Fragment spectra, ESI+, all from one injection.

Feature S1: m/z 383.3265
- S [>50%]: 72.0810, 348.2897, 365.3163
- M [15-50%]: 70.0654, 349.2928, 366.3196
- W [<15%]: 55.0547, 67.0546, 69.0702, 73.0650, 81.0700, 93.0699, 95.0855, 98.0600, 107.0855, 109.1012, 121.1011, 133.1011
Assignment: Likely formula C22H42N2O3 ([M+H]+, ion C22H43N2O3+). Retention 237 s.
Peak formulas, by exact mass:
- 67.0546 C5H7+
- 70.0654 C4H8N+
- 72.0810 C4H10N+
- 73.0650 C4H9O+
- 81.0700 C6H9+
- 93.0699 C7H9+
- 95.0855 C7H11+
- 98.0600 C5H8NO+
- 107.0855 C8H11+
- 109.1012 C8H13+
- 121.1011 C9H13+
- 348.2897 C22H38NO2+ (loss of H2O + NH3)
- 365.3163 C22H41N2O2+ (loss of H2O)

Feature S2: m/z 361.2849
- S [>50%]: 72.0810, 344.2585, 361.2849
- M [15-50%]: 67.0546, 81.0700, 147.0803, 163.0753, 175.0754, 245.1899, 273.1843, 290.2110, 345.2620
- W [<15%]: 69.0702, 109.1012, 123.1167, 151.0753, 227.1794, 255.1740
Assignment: Ion formula C22H37N2O2+; adduct and structure open. Retention 238 s.
Peak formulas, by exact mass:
- 67.0546 C5H7+
- 69.0702 C5H9+
- 72.0810 C4H10N+
- 81.0700 C6H9+
- 109.1012 C8H13+
- 123.1167 C9H15+
- 147.0803 C10H11O+
- 151.0753 C9H11O2+
- 163.0753 C10H11O2+
- 175.0754 C11H11O2+
- 227.1794 C17H23+
- 245.1899 C17H25O+
- 273.1843 C18H25O2+ (loss of C4H12N2)
- 290.2110 C18H28NO2+ (loss of C4H9N)
- 344.2585 C22H34NO2+ (loss of NH3)
- 361.2849 C22H37N2O2+ (precursor)

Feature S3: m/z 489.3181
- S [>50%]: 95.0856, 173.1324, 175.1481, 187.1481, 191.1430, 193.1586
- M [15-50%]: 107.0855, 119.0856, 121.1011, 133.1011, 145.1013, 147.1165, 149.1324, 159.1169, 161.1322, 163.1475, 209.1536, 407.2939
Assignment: Likely formula C29H44O6 ([M+H]+, ion C29H45O6+). Retention 238 s.
Peak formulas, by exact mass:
- 95.0856 C7H11+
- 107.0855 C8H11+
- 119.0856 C9H11+
- 121.1011 C9H13+
- 133.1011 C10H13+
- 145.1013 C11H13+
- 147.1165 C11H15+
- 149.1324 C11H17+
- 159.1169 C12H15+
- 161.1322 C12H17+
- 163.1475 C12H19+
- 173.1324 C13H17+
- 175.1481 C13H19+
- 187.1481 C14H19+
- 191.1430 C13H19O+
- 193.1586 C13H21O+
- 209.1536 C13H21O2+
- 407.2939 C28H39O2+ (loss of CH6O4)
Structure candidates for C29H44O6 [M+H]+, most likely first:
- CC1(C)CCC2(C(=O)O)CCC3=C(CCC4C3(C)CCC3C4(C)CC(O)C(O)C3(C)C(=O)O)C2C1: 0.16
- none of these: 0.84

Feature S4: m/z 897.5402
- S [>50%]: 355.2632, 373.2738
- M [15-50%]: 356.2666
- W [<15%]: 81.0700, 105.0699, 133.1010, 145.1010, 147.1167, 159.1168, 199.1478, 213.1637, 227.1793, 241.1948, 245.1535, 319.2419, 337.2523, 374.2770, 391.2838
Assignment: No confident match or formula. Retention 243 s.

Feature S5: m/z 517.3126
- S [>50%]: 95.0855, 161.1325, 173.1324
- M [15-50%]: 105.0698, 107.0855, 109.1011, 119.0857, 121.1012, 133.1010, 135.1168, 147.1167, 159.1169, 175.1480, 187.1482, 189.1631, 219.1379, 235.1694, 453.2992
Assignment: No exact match. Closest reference: ilexgeninA, CC1CCC2(C(=O)O)CCC3(C)C(=CCC4C5(C)CCC(O)C(C)(C(=O)O)C5CCC43C)C2C1(C)O ([M+H]+ 503.3367), shifted by +13.9793 (+O -H2). Formula C30H44O7, [M+H]+. Likely change: CH2 oxidized to a carbonyl. Treat the relationship as a lead only. Retention 245 s.
Peak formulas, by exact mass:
- 95.0855 C7H11+
- 105.0698 C8H9+
- 107.0855 C8H11+
- 109.1011 C8H13+
- 119.0857 C9H11+
- 121.1012 C9H13+
- 133.1010 C10H13+
- 135.1168 C10H15+
- 147.1167 C11H15+
- 159.1169 C12H15+
- 161.1325 C12H17+
- 173.1324 C13H17+
- 175.1480 C13H19+
- 187.1482 C14H19+
- 189.1631 C14H21+
- 219.1379 C14H19O2+
- 453.2992 C29H41O4+ (loss of CH2O2 + H2O)

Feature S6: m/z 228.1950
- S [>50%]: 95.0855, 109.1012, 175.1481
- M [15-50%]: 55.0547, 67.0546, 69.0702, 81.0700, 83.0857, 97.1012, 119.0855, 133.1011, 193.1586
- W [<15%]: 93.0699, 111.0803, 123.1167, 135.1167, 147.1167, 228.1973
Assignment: Ion formula C13H26NO2+; adduct and structure open. Likely class: Fatty Acyls. Retention 246 s.
Peak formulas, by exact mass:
- 55.0547 C4H7+
- 67.0546 C5H7+
- 69.0702 C5H9+
- 81.0700 C6H9+
- 83.0857 C6H11+
- 93.0699 C7H9+
- 95.0855 C7H11+
- 97.1012 C7H13+
- 109.1012 C8H13+
- 111.0803 C7H11O+
- 119.0855 C9H11+
- 123.1167 C9H15+
- 133.1011 C10H13+ (loss of C3H13NO2)
- 135.1167 C10H15+ (loss of C3H11NO2)
- 147.1167 C11H15+ (loss of C2H11NO2)
- 175.1481 C13H19+ (loss of 2 H2O + NH3)
- 193.1586 C13H21O+ (loss of H2O + NH3)
- 228.1973 C13H26NO2+ (precursor)

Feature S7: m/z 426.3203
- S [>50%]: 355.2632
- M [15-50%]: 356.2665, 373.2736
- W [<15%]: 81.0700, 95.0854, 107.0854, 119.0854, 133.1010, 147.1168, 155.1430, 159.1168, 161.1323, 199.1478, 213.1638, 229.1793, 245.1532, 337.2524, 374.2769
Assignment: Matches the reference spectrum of cholic acid. Formula C24H40O5, ion [M+NH4]+, structure CC(CCC(=O)O)C1CCC2C3C(O)CC4CC(O)CCC4(C)C3CC(O)C12C. A positional isomer or stereoisomer could give the same spectrum. Retention 246 s.
Peak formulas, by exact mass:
- 81.0700 C6H9+
- 95.0854 C7H11+
- 107.0854 C8H11+
- 119.0854 C9H11+
- 133.1010 C10H13+
- 147.1168 C11H15+
- 159.1168 C12H15+
- 161.1323 C12H17+
- 199.1478 C15H19+
- 213.1638 C16H21+
- 337.2524 C24H33O+ (loss of H11NO4)
- 355.2632 C24H35O2+ (loss of H9NO3)
- 373.2736 C24H37O3+ (loss of 2 H2O + NH3)

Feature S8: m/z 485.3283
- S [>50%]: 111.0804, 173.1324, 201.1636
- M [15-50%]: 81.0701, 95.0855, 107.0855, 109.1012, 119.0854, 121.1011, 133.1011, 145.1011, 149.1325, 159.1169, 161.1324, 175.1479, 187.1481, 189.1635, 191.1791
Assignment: Level 3: related to the [M+H-H2O]+ ion of Asiatic Acid, CC1CCC2(C(=O)O)CCC3(C)C(=CCC4C5(C)CC(O)C(O)C(C)(CO)C5CCC43C)C2C1C, with +O -H2 (+13.9793 Da). That gives C30H45O5+. The link is tentative. Retention 246 s.
Peak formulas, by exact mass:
- 81.0701 C6H9+
- 95.0855 C7H11+
- 107.0855 C8H11+
- 109.1012 C8H13+
- 119.0854 C9H11+
- 121.1011 C9H13+
- 133.1011 C10H13+
- 145.1011 C11H13+
- 149.1325 C11H17+
- 159.1169 C12H15+
- 161.1324 C12H17+
- 173.1324 C13H17+
- 175.1479 C13H19+
- 187.1481 C14H19+
- 189.1635 C14H21+
- 191.1791 C14H23+
- 201.1636 C15H21+

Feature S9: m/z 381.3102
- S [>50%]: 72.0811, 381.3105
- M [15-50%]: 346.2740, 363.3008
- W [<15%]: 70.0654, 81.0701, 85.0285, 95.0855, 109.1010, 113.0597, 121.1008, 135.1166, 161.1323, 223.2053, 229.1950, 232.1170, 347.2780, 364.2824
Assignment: Ion formula C22H41N2O3+; adduct and structure open. Retention 247 s.
Peak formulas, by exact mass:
- 70.0654 C4H8N+
- 72.0811 C4H10N+
- 81.0701 C6H9+
- 85.0285 C4H5O2+
- 95.0855 C7H11+
- 109.1010 C8H13+
- 113.0597 C6H9O2+
- 121.1008 C9H13+
- 135.1166 C10H15+
- 161.1323 C12H17+
- 223.2053 C15H27O+
- 346.2740 C22H36NO2+ (loss of H2O + NH3)
- 363.3008 C22H39N2O2+ (loss of H2O)
- 364.2824 C22H38NO3+ (loss of NH3)
- 381.3105 C22H41N2O3+ (precursor)

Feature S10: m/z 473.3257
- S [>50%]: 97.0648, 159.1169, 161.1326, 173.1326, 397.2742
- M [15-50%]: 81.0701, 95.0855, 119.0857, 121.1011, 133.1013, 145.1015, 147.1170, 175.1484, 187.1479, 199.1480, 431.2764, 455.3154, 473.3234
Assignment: Ion formula C29H45O5+; adduct and structure open. Retention 248 s.
Peak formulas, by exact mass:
- 81.0701 C6H9+
- 95.0855 C7H11+
- 97.0648 C6H9O+
- 119.0857 C9H11+
- 121.1011 C9H13+
- 133.1013 C10H13+
- 145.1015 C11H13+
- 147.1170 C11H15+
- 159.1169 C12H15+
- 161.1326 C12H17+
- 173.1326 C13H17+
- 175.1484 C13H19+
- 187.1479 C14H19+
- 199.1480 C15H19+
- 397.2742 C26H37O3+ (loss of C3H8O2)
- 431.2764 C26H39O5+ (loss of C3H6)
- 455.3154 C29H43O4+ (loss of H2O)
- 473.3234 C29H45O5+ (precursor)

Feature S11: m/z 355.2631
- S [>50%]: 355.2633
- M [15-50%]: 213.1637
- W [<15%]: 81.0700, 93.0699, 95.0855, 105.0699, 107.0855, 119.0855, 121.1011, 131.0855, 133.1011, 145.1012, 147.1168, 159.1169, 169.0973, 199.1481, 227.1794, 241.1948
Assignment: Ion formula C24H35O2+; adduct and structure open. Possibly formed in the source. Retention 249 s.
Peak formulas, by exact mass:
- 81.0700 C6H9+
- 93.0699 C7H9+
- 95.0855 C7H11+
- 105.0699 C8H9+
- 107.0855 C8H11+
- 119.0855 C9H11+
- 121.1011 C9H13+
- 131.0855 C10H11+
- 133.1011 C10H13+
- 145.1012 C11H13+
- 147.1168 C11H15+
- 159.1169 C12H15+
- 199.1481 C15H19+
- 213.1637 C16H21+
- 227.1794 C17H23+
- 241.1948 C18H25+
- 355.2633 C24H35O2+ (precursor)

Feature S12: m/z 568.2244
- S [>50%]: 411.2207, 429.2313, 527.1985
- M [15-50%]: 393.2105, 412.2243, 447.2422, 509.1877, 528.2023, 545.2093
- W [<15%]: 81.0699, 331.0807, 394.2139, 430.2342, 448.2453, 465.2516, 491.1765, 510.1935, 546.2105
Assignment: Not annotated. Retention 249 s.

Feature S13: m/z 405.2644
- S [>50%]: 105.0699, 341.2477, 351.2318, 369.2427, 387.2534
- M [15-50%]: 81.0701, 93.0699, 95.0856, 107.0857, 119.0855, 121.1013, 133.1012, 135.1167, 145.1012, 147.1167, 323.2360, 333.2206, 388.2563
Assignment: Best ion formula, uncertain: C24H37O5+. Likely class: Steroids and steroid derivatives. Retention 249 s.
Peak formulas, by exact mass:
- 81.0701 C6H9+
- 93.0699 C7H9+
- 95.0856 C7H11+
- 105.0699 C8H9+
- 107.0857 C8H11+
- 119.0855 C9H11+
- 121.1013 C9H13+
- 133.1012 C10H13+
- 135.1167 C10H15+
- 145.1012 C11H13+
- 147.1167 C11H15+
- 323.2360 C23H31O+ (loss of CH6O4)
- 333.2206 C24H29O+ (loss of H8O4)
- 341.2477 C23H33O2+ (loss of CH2O2 + H2O)
- 351.2318 C24H31O2+ (loss of 3 H2O)
- 369.2427 C24H33O3+ (loss of 2 H2O)
- 387.2534 C24H35O4+ (loss of H2O)

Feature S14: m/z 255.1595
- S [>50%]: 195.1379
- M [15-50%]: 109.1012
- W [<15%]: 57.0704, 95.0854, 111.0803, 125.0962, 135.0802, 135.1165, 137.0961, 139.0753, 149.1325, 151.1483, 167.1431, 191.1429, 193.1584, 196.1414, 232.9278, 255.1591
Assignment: Likely formula C14H22O4 ([M+H]+, ion C14H23O4+). Retention 250 s.
Peak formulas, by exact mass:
- 57.0704 C4H9+
- 95.0854 C7H11+
- 109.1012 C8H13+
- 137.0961 C9H13O+
- 139.0753 C8H11O2+
- 149.1325 C11H17+
- 151.1483 C11H19+
- 167.1431 C11H19O+ (loss of C3H4O3)
- 191.1429 C13H19O+ (loss of CH2O2 + H2O)
- 195.1379 C12H19O2+ (loss of C2H4O2)
- 255.1591 C14H23O4+ (precursor)

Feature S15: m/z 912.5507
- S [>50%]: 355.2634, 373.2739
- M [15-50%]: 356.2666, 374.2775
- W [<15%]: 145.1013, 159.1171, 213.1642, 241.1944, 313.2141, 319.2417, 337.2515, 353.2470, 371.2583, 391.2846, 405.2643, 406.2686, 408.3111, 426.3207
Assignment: No confident match or formula. Retention 250 s.

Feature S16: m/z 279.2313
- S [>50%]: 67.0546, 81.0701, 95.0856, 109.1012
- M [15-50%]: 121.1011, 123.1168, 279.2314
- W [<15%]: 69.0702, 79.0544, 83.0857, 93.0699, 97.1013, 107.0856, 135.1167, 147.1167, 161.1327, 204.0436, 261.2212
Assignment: Ion formula C18H31O2+; adduct and structure open. Retention 251 s.
Peak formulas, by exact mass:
- 67.0546 C5H7+
- 69.0702 C5H9+
- 79.0544 C6H7+
- 81.0701 C6H9+
- 83.0857 C6H11+
- 93.0699 C7H9+
- 95.0856 C7H11+
- 97.1013 C7H13+
- 107.0856 C8H11+
- 109.1012 C8H13+
- 121.1011 C9H13+
- 123.1168 C9H15+
- 135.1167 C10H15+
- 147.1167 C11H15+
- 161.1327 C12H17+
- 261.2212 C18H29O+ (loss of H2O)
- 279.2314 C18H31O2+ (precursor)

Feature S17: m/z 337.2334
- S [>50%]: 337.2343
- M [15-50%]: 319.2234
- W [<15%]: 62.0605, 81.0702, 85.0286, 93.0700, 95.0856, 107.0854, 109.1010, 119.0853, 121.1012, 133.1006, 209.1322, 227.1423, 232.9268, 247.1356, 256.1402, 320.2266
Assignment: Likely formula C18H34O4 ([M+Na]+, ion C18H34NaO4+). Retention 251 s.
Peak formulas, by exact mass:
- 95.0856 C7H11+
- 319.2234 C18H32NaO3+ (loss of H2O)
- 337.2343 C18H34NaO4+ (precursor)

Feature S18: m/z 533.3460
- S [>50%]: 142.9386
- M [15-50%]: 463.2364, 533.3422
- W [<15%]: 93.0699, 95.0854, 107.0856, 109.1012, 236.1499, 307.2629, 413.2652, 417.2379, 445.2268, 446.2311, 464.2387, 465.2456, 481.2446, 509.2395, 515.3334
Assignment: Unknown. Retention 252 s.

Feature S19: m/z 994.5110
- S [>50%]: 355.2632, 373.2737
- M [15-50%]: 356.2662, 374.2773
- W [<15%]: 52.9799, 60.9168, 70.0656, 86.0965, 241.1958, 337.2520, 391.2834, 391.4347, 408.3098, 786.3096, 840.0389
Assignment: Unassigned. Retention 253 s.

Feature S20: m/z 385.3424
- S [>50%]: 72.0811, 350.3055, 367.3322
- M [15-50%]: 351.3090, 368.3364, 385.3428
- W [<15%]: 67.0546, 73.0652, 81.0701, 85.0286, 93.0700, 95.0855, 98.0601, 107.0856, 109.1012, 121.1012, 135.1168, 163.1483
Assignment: Likely formula C22H44N2O3 ([M+H]+, ion C22H45N2O3+). Retention 254 s.
Peak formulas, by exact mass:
- 67.0546 C5H7+
- 72.0811 C4H10N+
- 73.0652 C4H9O+
- 81.0701 C6H9+
- 85.0286 C4H5O2+
- 93.0700 C7H9+
- 95.0855 C7H11+
- 98.0601 C5H8NO+
- 107.0856 C8H11+
- 109.1012 C8H13+
- 121.1012 C9H13+
- 135.1168 C10H15+
- 163.1483 C12H19+
- 350.3055 C22H40NO2+ (loss of H2O + NH3)
- 367.3322 C22H43N2O2+ (loss of H2O)
- 385.3428 C22H45N2O3+ (precursor)

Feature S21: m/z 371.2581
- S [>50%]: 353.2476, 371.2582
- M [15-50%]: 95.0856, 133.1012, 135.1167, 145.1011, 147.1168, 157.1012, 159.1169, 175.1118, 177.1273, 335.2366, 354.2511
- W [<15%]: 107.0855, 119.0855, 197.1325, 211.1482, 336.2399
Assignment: Ion formula C24H35O3+; adduct and structure open. Retention 254 s.
Peak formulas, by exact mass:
- 95.0856 C7H11+
- 107.0855 C8H11+
- 119.0855 C9H11+
- 133.1012 C10H13+
- 135.1167 C10H15+
- 145.1011 C11H13+
- 147.1168 C11H15+
- 157.1012 C12H13+
- 159.1169 C12H15+
- 175.1118 C12H15O+
- 177.1273 C12H17O+
- 197.1325 C15H17+
- 211.1482 C16H19+
- 335.2366 C24H31O+ (loss of 2 H2O)
- 353.2476 C24H33O2+ (loss of H2O)
- 371.2582 C24H35O3+ (precursor)

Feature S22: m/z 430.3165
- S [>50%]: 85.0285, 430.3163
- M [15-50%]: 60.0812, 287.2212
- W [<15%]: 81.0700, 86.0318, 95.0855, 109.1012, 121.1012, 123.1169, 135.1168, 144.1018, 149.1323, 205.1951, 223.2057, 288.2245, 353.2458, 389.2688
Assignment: Lipid: CAR 16:1;O2 (C23H43NO6, [M+H]+). Retention 255 s.
Peak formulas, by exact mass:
- 60.0812 C3H10N+
- 81.0700 C6H9+
- 85.0285 C4H5O2+
- 95.0855 C7H11+
- 109.1012 C8H13+
- 121.1012 C9H13+
- 135.1168 C10H15+
- 144.1018 C7H14NO2+
- 149.1323 C11H17+
- 205.1951 C15H25+
- 223.2057 C15H27O+
- 287.2212 C16H31O4+
- 430.3163 C23H44NO6+ (precursor)

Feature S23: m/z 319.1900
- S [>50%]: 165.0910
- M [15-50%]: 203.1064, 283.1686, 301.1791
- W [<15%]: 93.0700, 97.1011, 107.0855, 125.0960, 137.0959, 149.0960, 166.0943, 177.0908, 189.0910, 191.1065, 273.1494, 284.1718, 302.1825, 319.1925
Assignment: Ion formula C19H27O4+; adduct and structure open. Retention 258 s.
Peak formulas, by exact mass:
- 93.0700 C7H9+
- 97.1011 C7H13+
- 125.0960 C8H13O+
- 137.0959 C9H13O+
- 149.0960 C10H13O+
- 165.0910 C10H13O2+
- 177.0908 C11H13O2+
- 189.0910 C12H13O2+
- 191.1065 C12H15O2+
- 203.1064 C13H15O2+
- 273.1494 C17H21O3+ (loss of C2H6O)
- 283.1686 C19H23O2+ (loss of 2 H2O)
- 301.1791 C19H25O3+ (loss of H2O)
- 319.1925 C19H27O4+ (precursor)

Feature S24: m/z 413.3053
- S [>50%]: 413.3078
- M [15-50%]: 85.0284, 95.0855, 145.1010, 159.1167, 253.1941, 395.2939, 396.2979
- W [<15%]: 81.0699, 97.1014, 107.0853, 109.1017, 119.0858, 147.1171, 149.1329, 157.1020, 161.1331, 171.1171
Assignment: Ion formula C27H41O3+; adduct and structure open. Retention 259 s.
Peak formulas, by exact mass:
- 81.0699 C6H9+
- 85.0284 C4H5O2+
- 95.0855 C7H11+
- 97.1014 C7H13+
- 107.0853 C8H11+
- 109.1017 C8H13+
- 119.0858 C9H11+
- 145.1010 C11H13+
- 147.1171 C11H15+
- 149.1329 C11H17+
- 157.1020 C12H13+
- 159.1167 C12H15+
- 161.1331 C12H17+
- 171.1171 C13H15+
- 253.1941 C19H25+
- 395.2939 C27H39O2+ (loss of H2O)
- 413.3078 C27H41O3+ (precursor)

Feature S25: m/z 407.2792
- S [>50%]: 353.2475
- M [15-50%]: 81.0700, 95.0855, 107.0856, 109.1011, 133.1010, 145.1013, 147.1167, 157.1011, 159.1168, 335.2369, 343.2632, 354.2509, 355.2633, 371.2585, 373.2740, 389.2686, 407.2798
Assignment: C24H38O5, [M+H]+: OC(=O)CCC(C)C1CCC2C3C(=O)C(O)C4CC(O)CCC4(C)C3CCC12C or an isomer (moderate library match). Retention 260 s.
Peak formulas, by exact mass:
- 81.0700 C6H9+
- 95.0855 C7H11+
- 107.0856 C8H11+
- 109.1011 C8H13+
- 133.1010 C10H13+
- 145.1013 C11H13+
- 147.1167 C11H15+
- 157.1011 C12H13+
- 159.1168 C12H15+
- 335.2369 C24H31O+ (loss of H8O4)
- 343.2632 C23H35O2+ (loss of CH2O2 + H2O)
- 353.2475 C24H33O2+ (loss of 3 H2O)
- 371.2585 C24H35O3+ (loss of 2 H2O)
- 389.2686 C24H37O4+ (loss of H2O)
- 407.2798 C24H39O5+ (precursor)

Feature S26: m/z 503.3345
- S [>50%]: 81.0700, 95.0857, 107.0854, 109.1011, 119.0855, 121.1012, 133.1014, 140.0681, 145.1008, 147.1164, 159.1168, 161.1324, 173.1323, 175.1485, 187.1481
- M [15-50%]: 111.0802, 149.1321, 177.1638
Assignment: Likely formula C30H46O6 ([M+H]+, ion C30H47O6+). Retention 261 s.
Peak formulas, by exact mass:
- 81.0700 C6H9+
- 95.0857 C7H11+
- 107.0854 C8H11+
- 109.1011 C8H13+
- 111.0802 C7H11O+
- 119.0855 C9H11+
- 121.1012 C9H13+
- 133.1014 C10H13+
- 145.1008 C11H13+
- 147.1164 C11H15+
- 149.1321 C11H17+
- 159.1168 C12H15+
- 161.1324 C12H17+
- 173.1323 C13H17+
- 175.1485 C13H19+
- 177.1638 C13H21+
- 187.1481 C14H19+

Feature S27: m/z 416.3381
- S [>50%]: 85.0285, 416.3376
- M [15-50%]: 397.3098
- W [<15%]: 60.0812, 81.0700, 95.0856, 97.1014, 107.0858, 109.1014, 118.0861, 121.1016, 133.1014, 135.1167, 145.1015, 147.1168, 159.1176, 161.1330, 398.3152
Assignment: Lipid: CAR 16:0;O (C23H45NO5, [M+H]+). Retention 262 s.
Peak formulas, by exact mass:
- 60.0812 C3H10N+
- 81.0700 C6H9+
- 85.0285 C4H5O2+
- 95.0856 C7H11+
- 97.1014 C7H13+
- 107.0858 C8H11+
- 109.1014 C8H13+
- 118.0861 C5H12NO2+
- 121.1016 C9H13+
- 133.1014 C10H13+
- 135.1167 C10H15+
- 145.1015 C11H13+
- 147.1168 C11H15+
- 159.1176 C12H15+
- 161.1330 C12H17+
- 416.3376 C23H46NO5+ (precursor)

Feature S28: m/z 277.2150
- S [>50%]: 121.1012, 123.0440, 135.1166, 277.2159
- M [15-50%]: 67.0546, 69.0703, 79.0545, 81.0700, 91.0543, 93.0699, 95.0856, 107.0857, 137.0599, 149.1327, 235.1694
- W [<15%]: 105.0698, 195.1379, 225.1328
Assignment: Ion formula C18H29O2+; adduct and structure open. Retention 263 s.
Peak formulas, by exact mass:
- 67.0546 C5H7+
- 69.0703 C5H9+
- 79.0545 C6H7+
- 81.0700 C6H9+
- 91.0543 C7H7+
- 93.0699 C7H9+
- 95.0856 C7H11+
- 105.0698 C8H9+
- 107.0857 C8H11+
- 121.1012 C9H13+
- 123.0440 C7H7O2+
- 135.1166 C10H15+
- 137.0599 C8H9O2+
- 149.1327 C11H17+
- 195.1379 C12H19O2+ (loss of C6H10)
- 235.1694 C15H23O2+ (loss of C3H6)
- 277.2159 C18H29O2+ (precursor)

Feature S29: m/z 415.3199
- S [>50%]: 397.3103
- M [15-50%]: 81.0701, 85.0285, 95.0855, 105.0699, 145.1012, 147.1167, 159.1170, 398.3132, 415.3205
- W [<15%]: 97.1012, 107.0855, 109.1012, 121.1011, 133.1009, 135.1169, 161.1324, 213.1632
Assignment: Ion formula C27H43O3+; adduct and structure open. Retention 265 s.
Peak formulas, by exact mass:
- 81.0701 C6H9+
- 85.0285 C4H5O2+
- 95.0855 C7H11+
- 97.1012 C7H13+
- 105.0699 C8H9+
- 107.0855 C8H11+
- 109.1012 C8H13+
- 121.1011 C9H13+
- 133.1009 C10H13+
- 135.1169 C10H15+
- 145.1012 C11H13+
- 147.1167 C11H15+
- 159.1170 C12H15+
- 161.1324 C12H17+
- 213.1632 C16H21+
- 397.3103 C27H41O2+ (loss of H2O)
- 415.3205 C27H43O3+ (precursor)

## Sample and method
Organism or sample type: Mus musculus
Mass spectrometer: Q Exactive
Study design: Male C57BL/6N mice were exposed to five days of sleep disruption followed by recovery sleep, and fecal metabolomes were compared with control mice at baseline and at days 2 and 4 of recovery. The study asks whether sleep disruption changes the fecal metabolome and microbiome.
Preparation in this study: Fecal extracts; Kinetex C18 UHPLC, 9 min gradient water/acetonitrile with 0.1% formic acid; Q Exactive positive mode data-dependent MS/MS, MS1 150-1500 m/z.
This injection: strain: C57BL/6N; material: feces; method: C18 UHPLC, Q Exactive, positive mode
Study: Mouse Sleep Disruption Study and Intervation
